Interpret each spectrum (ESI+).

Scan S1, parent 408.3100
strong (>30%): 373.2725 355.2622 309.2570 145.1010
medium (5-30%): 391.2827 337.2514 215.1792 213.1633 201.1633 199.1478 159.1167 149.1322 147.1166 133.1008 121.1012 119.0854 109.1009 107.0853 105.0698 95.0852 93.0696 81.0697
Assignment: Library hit: 12-Ketolithocholic acid; C24H38O4; [M+NH4]+; CC(CCC(=O)O)C1CCC2C3CCC4CC(O)CCC4(C)C3CC(=O)C12C. Class: Lipids and lipid-like molecules > Steroids and steroid derivatives. Observed at 393 s.
Annotated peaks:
  81.0697: C6H9+
  93.0696: C7H9+
  95.0852: C7H11+
  105.0698: C8H9+
  107.0853: C8H11+
  109.1009: C8H13+
  119.0854: C9H11+
  121.1012: C9H13+
  133.1008: C10H13+
  145.1010: C11H13+
  147.1166: C11H15+
  149.1322: C11H17+
  159.1167: C12H15+
  199.1478: C15H19+
  201.1633: C15H21+
  213.1633: C16H21+
  215.1792: C16H23+
  309.2570: C23H33+ (loss of CH9NO4)
  337.2514: C24H33O+ (loss of H9NO3)
  355.2622: C24H35O2+ (loss of 2 H2O + NH3)
  373.2725: C24H37O3+ (loss of H2O + NH3)
  391.2827: C24H39O4+ (loss of NH3)

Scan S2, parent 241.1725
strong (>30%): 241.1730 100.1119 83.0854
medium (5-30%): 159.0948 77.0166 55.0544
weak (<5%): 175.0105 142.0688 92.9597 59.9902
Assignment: Level 2: N,N'-Dicyclohexylthiourea | C13H24N2S | [M+H]+ | S=C(NC1CCCCC1)NC1CCCCC1. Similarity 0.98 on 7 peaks. Observed at 399 s.
Annotated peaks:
  55.0544: C4H7+
  59.9902: CH2NS+
  83.0854: C6H11+ (*C1CCCCC1)
  100.1119: C6H14N+ (*NC1CCCCC1)
  142.0688: C7H12NS+ (*C(=S)NC1CCCCC1)
  159.0948: C7H15N2S+ (*NC(=S)NC1CCCCC1)
  241.1730: precursor

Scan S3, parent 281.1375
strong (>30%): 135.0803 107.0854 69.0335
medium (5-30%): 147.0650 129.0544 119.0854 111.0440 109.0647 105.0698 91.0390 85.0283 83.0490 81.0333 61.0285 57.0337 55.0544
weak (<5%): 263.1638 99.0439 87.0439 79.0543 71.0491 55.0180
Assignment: Composition C15H21O5+; not identified further. Observed at 399 s.
Annotated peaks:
  55.0544: C4H7+
  57.0337: C3H5O+
  61.0285: C2H5O2+
  69.0335: C4H5O+
  81.0333: C5H5O+
  83.0490: C5H7O+
  85.0283: C4H5O2+
  87.0439: C4H7O2+
  91.0390: C3H7O3+
  105.0698: C8H9+
  107.0854: C8H11+
  109.0647: C7H9O+
  111.0440: C6H7O2+
  119.0854: C9H11+
  129.0544: C6H9O3+
  135.0803: C9H11O+
  147.0650: C6H11O4+
Ranked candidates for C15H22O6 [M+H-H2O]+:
  Cc1ccc(C2OC(CO)C(O)C(C(O)CO)O2)cc1C (27%)
  Cc1ccc(C2OCC(O)C(C(O)C(O)CO)O2)cc1C (9%)
  Cc1ccc(C2OCC(O)C(C(O)C(O)CO)O2)c(C)c1 (7%)
  something else (57%)

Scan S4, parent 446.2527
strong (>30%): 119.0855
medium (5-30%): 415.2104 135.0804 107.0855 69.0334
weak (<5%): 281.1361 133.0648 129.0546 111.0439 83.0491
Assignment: Composition C25H36NO6+; not identified further. Observed at 400 s.
Annotated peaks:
  69.0334: C4H5O+
  107.0855: C8H11+
  119.0855: C9H11+
  135.0804: C9H11O+
  415.2104: C24H31O6+ (loss of CH5N)

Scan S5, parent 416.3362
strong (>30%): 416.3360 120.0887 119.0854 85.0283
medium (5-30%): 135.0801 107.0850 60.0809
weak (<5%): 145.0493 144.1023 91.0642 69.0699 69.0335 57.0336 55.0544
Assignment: CAR 16:0;O, C23H45NO5, [M+H]+; acylcarnitine by its class-specific fragments. Observed at 404 s.
Annotated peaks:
  57.0336: C3H5O+
  60.0809: C3H10N+
  85.0283: C4H5O2+
  107.0850: C8H11+
  119.0854: C9H11+
  135.0801: C9H11O+
  416.3360: precursor

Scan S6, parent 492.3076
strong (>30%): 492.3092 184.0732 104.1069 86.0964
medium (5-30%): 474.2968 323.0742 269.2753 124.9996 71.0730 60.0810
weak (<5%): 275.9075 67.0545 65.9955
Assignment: Lipid: LPC 16:2 (C24H46NO7P, [M+H]+). Observed at 408 s.
Annotated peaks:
  60.0810: C3H10N+
  67.0545: C5H7+
  86.0964: C5H12N+
  104.1069: C5H14NO+
  124.9996: C2H6O4P+
  184.0732: C5H15NO4P+
  474.2968: C24H45NO6P+ (loss of H2O)
  492.3092: precursor

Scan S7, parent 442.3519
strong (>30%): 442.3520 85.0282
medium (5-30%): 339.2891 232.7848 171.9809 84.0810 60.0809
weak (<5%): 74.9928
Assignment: [M+H]+ of CAR 18:1;O, C25H47NO5 (rule-based lipid annotation). Observed at 413 s.
Annotated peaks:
  60.0809: C3H10N+
  84.0810: C5H10N+
  85.0282: C4H5O2+
  339.2891: C21H39O3+
  442.3520: precursor

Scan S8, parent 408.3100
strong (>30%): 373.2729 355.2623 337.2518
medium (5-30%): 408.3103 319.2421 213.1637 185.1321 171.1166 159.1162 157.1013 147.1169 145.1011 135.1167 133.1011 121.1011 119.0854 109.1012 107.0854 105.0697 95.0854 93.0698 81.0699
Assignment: Composition C24H42NO4+; not identified further. Class: Steroids and steroid derivatives. Observed at 415 s.
Annotated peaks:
  81.0699: C6H9+
  93.0698: C7H9+
  95.0854: C7H11+
  105.0697: C8H9+
  107.0854: C8H11+
  109.1012: C8H13+
  119.0854: C9H11+
  121.1011: C9H13+
  133.1011: C10H13+
  135.1167: C10H15+
  145.1011: C11H13+
  147.1169: C11H15+
  157.1013: C12H13+
  159.1162: C12H15+
  171.1166: C13H15+
  185.1321: C14H17+
  213.1637: C16H21+
  319.2421: C24H31+ (loss of H11NO4)
  337.2518: C24H33O+ (loss of H9NO3)
  355.2623: C24H35O2+ (loss of 2 H2O + NH3)
  373.2729: C24H37O3+ (loss of H2O + NH3)
  408.3103: precursor
Ranked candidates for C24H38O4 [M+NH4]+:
  Apocholic acid, CC(CCC(=O)O)C1CCC2=C3CCC4CC(O)CCC4(C)C3CC(O)C21C (37%)
  7alpha-hydroxy-3-oxo-5beta-cholan-24-oate, CC(CCC(=O)O)C1CCC2C3C(O)CC4CC(=O)CCC4(C)C3CCC12C (7%)
  something else (56%)

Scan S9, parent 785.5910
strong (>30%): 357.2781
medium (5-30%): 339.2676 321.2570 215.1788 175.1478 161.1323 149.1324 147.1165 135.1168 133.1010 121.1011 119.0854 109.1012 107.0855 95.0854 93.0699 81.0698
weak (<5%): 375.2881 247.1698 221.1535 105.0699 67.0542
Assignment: Composition C48H81O8+; not identified further. Class: Steroids and steroid derivatives. Observed at 415 s.
Annotated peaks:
  67.0542: C5H7+
  81.0698: C6H9+
  93.0699: C7H9+
  95.0854: C7H11+
  105.0699: C8H9+
  107.0855: C8H11+
  109.1012: C8H13+
  119.0854: C9H11+
  121.1011: C9H13+
  133.1010: C10H13+
  135.1168: C10H15+
  147.1165: C11H15+
  149.1324: C11H17+
  161.1323: C12H17+
  175.1478: C13H19+
  215.1788: C16H23+
  221.1535: C14H21O2+
  247.1698: C16H23O2+
  321.2570: C24H33+
  339.2676: C24H35O+
  357.2781: C24H37O2+
Ranked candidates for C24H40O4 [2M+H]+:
  Deoxycholic acid, CC(CCC(=O)O)C1CCC2C3CCC4CC(O)CCC4(C)C3CC(O)C12C (30%)
  ChenoDeoxyCholic acid, CC(CCC(=O)O)C1CCC2C3C(O)CC4CC(O)CCC4(C)C3CCC12C (4%)
  something else (66%)

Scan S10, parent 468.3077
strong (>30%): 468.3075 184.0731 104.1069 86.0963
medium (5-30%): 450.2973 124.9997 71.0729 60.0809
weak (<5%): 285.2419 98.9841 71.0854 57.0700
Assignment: Lipid: LPC 14:0 (C22H46NO7P, [M+H]+). Observed at 417 s.
Annotated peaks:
  57.0700: C4H9+
  60.0809: C3H10N+
  86.0963: C5H12N+
  104.1069: C5H14NO+
  124.9997: C2H6O4P+
  184.0731: C5H15NO4P+
  450.2973: C22H45NO6P+ (loss of H2O)
  468.3075: precursor

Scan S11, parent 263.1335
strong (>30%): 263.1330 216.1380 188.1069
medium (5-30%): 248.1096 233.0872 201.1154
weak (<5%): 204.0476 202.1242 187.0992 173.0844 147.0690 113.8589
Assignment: No confident match or formula. Observed at 419 s.

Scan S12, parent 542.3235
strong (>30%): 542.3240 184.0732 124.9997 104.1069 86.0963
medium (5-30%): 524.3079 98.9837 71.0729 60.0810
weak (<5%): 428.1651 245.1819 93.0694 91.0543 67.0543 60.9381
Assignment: Level 3: LPC 20:5 | C28H48NO7P | [M+H]+. Observed at 420 s.
Annotated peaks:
  60.0810: C3H10N+
  86.0963: C5H12N+
  98.9837: H4O4P+
  104.1069: C5H14NO+
  124.9997: C2H6O4P+
  184.0732: C5H15NO4P+
  542.3240: precursor

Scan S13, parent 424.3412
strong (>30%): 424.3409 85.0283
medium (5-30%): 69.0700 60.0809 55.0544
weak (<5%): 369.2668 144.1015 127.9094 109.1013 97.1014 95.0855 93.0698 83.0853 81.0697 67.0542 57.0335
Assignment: Composition C25H46NO4+; not identified further. Class: Fatty Acyls. Observed at 420 s.
Annotated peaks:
  55.0544: C4H7+
  60.0809: C3H10N+
  67.0542: C5H7+
  69.0700: C5H9+
  81.0697: C6H9+
  85.0283: C4H5O2+
  424.3409: precursor

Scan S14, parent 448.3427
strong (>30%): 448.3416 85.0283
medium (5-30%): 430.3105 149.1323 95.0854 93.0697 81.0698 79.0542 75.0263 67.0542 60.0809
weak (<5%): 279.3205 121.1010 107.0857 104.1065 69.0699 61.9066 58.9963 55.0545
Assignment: Tentative: CAR 20:4 (C27H45NO4, [M+H]+). Compound class: acylcarnitine. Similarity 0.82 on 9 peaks. Observed at 420 s.
Annotated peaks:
  60.0809: C3H10N+
  67.0542: C5H7+
  69.0699: C5H9+
  79.0542: C6H7+
  81.0698: C6H9+
  85.0283: C4H5O2+
  93.0697: C7H9+
  95.0854: C7H11+
  107.0857: C8H11+
  448.3416: precursor

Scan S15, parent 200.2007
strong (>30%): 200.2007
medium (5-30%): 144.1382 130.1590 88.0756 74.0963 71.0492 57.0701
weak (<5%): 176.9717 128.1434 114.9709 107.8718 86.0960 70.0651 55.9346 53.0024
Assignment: Likely formula C12H25NO ([M+H]+, ion C12H26NO+). Observed at 420 s.
Annotated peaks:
  57.0701: C4H9+
  70.0651: C4H8N+
  71.0492: C4H7O+
  74.0963: C4H12N+
  88.0756: C4H10NO+
  130.1590: C8H20N+ (loss of C4H6O)
  144.1382: C8H18NO+ (loss of C4H8)
  200.2007: precursor
Ranked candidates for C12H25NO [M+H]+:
  N,N-dibutylbutanamide, CCCCN(CCCC)C(=O)CCC (47%)
  something else (53%)

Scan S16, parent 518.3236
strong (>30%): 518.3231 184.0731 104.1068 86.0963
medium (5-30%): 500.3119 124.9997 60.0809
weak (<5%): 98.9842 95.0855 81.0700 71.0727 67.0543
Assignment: lysophosphatidylcholine; LPC 18:3; C26H48NO7P; [M+H]+. The chain is known only by its carbons and double bonds. Observed at 422 s.
Annotated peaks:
  60.0809: C3H10N+
  86.0963: C5H12N+
  104.1068: C5H14NO+
  124.9997: C2H6O4P+
  184.0731: C5H15NO4P+
  500.3119: C26H47NO6P+ (loss of H2O)
  518.3231: precursor

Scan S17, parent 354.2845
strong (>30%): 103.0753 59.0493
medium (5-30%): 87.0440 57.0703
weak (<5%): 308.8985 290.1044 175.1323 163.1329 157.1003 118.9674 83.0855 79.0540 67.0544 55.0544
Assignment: Likely formula C17H36O6 ([M+NH4]+, ion C17H40NO6+). Class: Organooxygen compounds. Observed at 424 s.
Annotated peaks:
  57.0703: C4H9+
  59.0493: C3H7O+
  87.0440: C4H7O2+
  103.0753: C5H11O2+
Ranked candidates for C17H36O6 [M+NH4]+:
  CCCCOCCOCCOCOCCOCCOCCCC (42%)
  something else (58%)

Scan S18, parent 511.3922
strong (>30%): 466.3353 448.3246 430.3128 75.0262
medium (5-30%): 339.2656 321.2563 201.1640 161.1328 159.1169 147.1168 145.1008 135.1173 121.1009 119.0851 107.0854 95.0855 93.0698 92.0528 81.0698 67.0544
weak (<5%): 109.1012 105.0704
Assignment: Ion formula probably C29H55N2O3S+. Class: Steroids and steroid derivatives. Observed at 424 s.
Annotated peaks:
  67.0544: C5H7+
  75.0262: C3H7S+
  81.0698: C6H9+
  92.0528: C3H10NS+
  93.0698: C7H9+
  95.0855: C7H11+
  105.0704: C8H9+
  107.0854: C8H11+
  109.1012: C8H13+
  119.0851: C9H11+
  121.1009: C9H13+
  135.1173: C10H15+
  145.1008: C11H13+
  147.1168: C11H15+
  159.1169: C12H15+
  161.1328: C12H17+
  201.1640: C15H21+
  321.2563: C16H37N2O2S+
  430.3128: C27H44NOS+ (loss of C2H11NO2)
  448.3246: C27H46NO2S+ (loss of C2H9NO)
  466.3353: C27H48NO3S+ (loss of C2H7N)

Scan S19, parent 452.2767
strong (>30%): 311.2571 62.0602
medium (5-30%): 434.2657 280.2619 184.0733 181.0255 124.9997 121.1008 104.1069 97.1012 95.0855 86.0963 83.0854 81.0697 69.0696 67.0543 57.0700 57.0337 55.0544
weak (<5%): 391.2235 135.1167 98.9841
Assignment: Composition C21H43NO7P+; not identified further. Class: Glycerophospholipids. Observed at 426 s.
Annotated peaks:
  55.0544: C4H7+
  57.0337: C3H5O+
  57.0700: C4H9+
  62.0602: C2H8NO+
  67.0543: C5H7+
  69.0696: C5H9+
  81.0697: C6H9+
  83.0854: C6H11+
  86.0963: C5H12N+
  95.0855: C7H11+
  97.1012: C7H13+
  98.9841: H4O4P+
  104.1069: C5H14NO+
  121.1008: C9H13+
  124.9997: C2H6O4P+
  135.1167: C10H15+
  181.0255: C5H10O5P+
  184.0733: C5H15NO4P+
  311.2571: C19H35O3+
  391.2235: C19H36O6P+ (loss of C2H7NO)
  434.2657: C21H41NO6P+ (loss of H2O)

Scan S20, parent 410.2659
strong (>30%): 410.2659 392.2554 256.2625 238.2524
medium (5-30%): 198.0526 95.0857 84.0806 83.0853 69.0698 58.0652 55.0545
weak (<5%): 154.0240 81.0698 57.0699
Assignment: [M+H]+ of LPE O-14:1, C19H40NO6P. Observed at 426 s.
Annotated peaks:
  55.0545: C4H7+
  57.0699: C4H9+
  58.0652: C3H8N+
  69.0698: C5H9+
  81.0698: C6H9+
  83.0853: C6H11+
  84.0806: C5H10N+
  95.0857: C7H11+
  198.0526: C5H13NO5P+
  238.2524: C16H32N+
  256.2625: C16H34NO+
  392.2554: C19H39NO5P+ (loss of H2O)
  410.2659: precursor

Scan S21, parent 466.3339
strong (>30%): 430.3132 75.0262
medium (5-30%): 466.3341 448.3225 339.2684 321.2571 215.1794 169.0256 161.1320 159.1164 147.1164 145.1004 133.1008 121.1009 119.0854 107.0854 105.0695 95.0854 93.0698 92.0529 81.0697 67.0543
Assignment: Ion formula probably C27H48NO3S+. Class: Steroids and steroid derivatives. Observed at 427 s.
Annotated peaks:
  67.0543: C5H7+
  75.0262: C3H7S+
  81.0697: C6H9+
  92.0529: C3H10NS+
  93.0698: C7H9+
  95.0854: C7H11+
  105.0695: C8H9+
  107.0854: C8H11+
  119.0854: C9H11+
  121.1009: C9H13+
  133.1008: C10H13+
  145.1004: C11H13+
  147.1164: C11H15+
  159.1164: C12H15+
  161.1320: C12H17+
  215.1794: C16H23+
  321.2571: C24H33+
  339.2684: C24H35O+
  430.3132: C27H44NOS+ (loss of 2 H2O)
  448.3225: C27H46NO2S+ (loss of H2O)
  466.3341: precursor

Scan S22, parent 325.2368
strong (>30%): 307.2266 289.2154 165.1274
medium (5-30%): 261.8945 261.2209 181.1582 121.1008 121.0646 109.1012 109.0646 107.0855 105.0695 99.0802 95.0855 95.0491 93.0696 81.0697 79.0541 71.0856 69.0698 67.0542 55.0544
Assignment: Likely formula C19H32O4 ([M+H]+, ion C19H33O4+). Observed at 427 s.
Annotated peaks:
  55.0544: C4H7+
  67.0542: C5H7+
  69.0698: C5H9+
  71.0856: C5H11+
  79.0541: C6H7+
  81.0697: C6H9+
  93.0696: C7H9+
  95.0491: C6H7O+
  95.0855: C7H11+
  99.0802: C6H11O+
  105.0695: C8H9+
  107.0855: C8H11+
  109.0646: C7H9O+
  109.1012: C8H13+
  121.0646: C8H9O+
  121.1008: C9H13+
  165.1274: C11H17O+
  181.1582: C12H21O+
  261.2209: C18H29O+ (loss of CH2O2 + H2O)
  289.2154: C19H29O2+ (loss of 2 H2O)
  307.2266: C19H31O3+ (loss of H2O)

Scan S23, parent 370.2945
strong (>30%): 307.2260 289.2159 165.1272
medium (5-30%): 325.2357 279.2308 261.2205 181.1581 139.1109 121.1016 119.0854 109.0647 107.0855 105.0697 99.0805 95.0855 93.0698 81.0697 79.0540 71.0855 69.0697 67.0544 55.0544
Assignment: Composition C21H40NO4+; not identified further. Observed at 427 s.
Annotated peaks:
  55.0544: C4H7+
  67.0544: C5H7+
  69.0697: C5H9+
  71.0855: C5H11+
  79.0540: C6H7+
  81.0697: C6H9+
  93.0698: C7H9+
  95.0855: C7H11+
  99.0805: C6H11O+
  105.0697: C8H9+
  107.0855: C8H11+
  109.0647: C7H9O+
  119.0854: C9H11+
  121.1016: C9H13+
  139.1109: C9H15O+
  165.1272: C11H17O+
  181.1581: C12H21O+
  261.2205: C18H29O+
  279.2308: C18H31O2+ (loss of C3H9NO2)
  289.2159: C19H29O2+ (loss of C2H11NO2)
  307.2260: C19H31O3+ (loss of C2H9NO)

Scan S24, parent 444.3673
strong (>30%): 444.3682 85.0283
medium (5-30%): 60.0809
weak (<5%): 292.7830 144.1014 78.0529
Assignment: acylcarnitine; CAR 18:0;O; C25H49NO5; [M+H]+. Observed at 431 s.
Annotated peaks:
  60.0809: C3H10N+
  85.0283: C4H5O2+
  444.3682: precursor

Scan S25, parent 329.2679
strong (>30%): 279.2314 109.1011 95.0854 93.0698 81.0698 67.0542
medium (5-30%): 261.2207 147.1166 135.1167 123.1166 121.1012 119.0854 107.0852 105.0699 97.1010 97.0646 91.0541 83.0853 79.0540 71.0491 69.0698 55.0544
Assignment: Likely formula C19H36O4 ([M+H]+, ion C19H37O4+). Observed at 434 s.
Annotated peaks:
  55.0544: C4H7+
  67.0542: C5H7+
  69.0698: C5H9+
  71.0491: C4H7O+
  79.0540: C6H7+
  81.0698: C6H9+
  83.0853: C6H11+
  91.0541: C7H7+
  93.0698: C7H9+
  95.0854: C7H11+
  97.0646: C6H9O+
  97.1010: C7H13+
  105.0699: C8H9+
  107.0852: C8H11+
  109.1011: C8H13+
  119.0854: C9H11+
  121.1012: C9H13+
  123.1166: C9H15+
  135.1167: C10H15+
  147.1166: C11H15+
  261.2207: C18H29O+ (loss of CH8O3)
  279.2314: C18H31O2+ (loss of CH6O2)

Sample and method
Source: Mus musculus
MS platform: Q Exactive
Genotype: Baat knockout
Material: cecum
Extract: 70% methanol
Study: BAAT knockout mouse metabolome
Keywords: Mouse, bile acid, BAAT
